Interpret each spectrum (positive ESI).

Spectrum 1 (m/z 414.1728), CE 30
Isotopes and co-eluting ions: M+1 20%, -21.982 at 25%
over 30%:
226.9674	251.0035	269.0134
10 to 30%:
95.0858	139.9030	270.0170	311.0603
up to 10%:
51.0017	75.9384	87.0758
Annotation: Not annotated. tR 1896 s.

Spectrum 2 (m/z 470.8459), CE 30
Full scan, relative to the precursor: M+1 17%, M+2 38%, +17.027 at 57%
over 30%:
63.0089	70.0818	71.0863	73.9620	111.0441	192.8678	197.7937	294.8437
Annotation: Not annotated. tR 1898 s.

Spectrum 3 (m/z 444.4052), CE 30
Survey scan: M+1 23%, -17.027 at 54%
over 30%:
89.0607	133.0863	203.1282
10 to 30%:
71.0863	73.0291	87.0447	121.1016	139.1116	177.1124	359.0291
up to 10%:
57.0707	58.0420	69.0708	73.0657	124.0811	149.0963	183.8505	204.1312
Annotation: Ion C26H54NO4+, likely [M+NH4]+ of C26H50O4; structure open. Likely class: Fatty Acyls. tR 1909 s.
Assigned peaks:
  m/z 57.0707 C4H9+
  m/z 69.0708 C5H9+
  m/z 71.0863 C5H11+
  m/z 73.0291 C3H5O2+
  m/z 73.0657 C4H9O+
  m/z 87.0447 C4H7O2+
  m/z 121.1016 C9H13+
  m/z 139.1116 C9H15O+
  m/z 149.0963 C10H13O+
  m/z 203.1282 C10H19O4+
Possible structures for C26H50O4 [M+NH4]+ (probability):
  Dioctyl sebacate, CCCCCCCCOC(=O)CCCCCCCCC(=O)OCCCCCCCC, p=0.25
  bis (2ethylhexyl) sebacate, CCCCC(CC)COC(=O)CCCCCCCCC(=O)OCC(CC)CCCC, p=0.11
  bis(6-methylheptyl) decanedioate, CC(C)CCCCCOC(=O)CCCCCCCCC(=O)OCCCCCC(C)C, p=0.07
  something else, p=0.57

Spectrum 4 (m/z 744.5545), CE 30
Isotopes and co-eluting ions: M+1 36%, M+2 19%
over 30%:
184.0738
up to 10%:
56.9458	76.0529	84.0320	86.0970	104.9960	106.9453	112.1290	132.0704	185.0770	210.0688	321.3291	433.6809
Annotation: Composition C41H79NO8P+; not identified further. tR 1913 s.
Assigned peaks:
  m/z 86.0970 C5H12N+
  m/z 184.0738 C5H15NO4P+

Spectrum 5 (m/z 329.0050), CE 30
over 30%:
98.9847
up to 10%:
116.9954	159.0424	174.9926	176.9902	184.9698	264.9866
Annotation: No confident match or formula. tR 1939 s.

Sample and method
Study organism: Reticulitermes speratus
Acquired on: Q Exactive
This injection: isolate: QF_MT552; tissue: Queen food; organism: Reticulitermes speratus
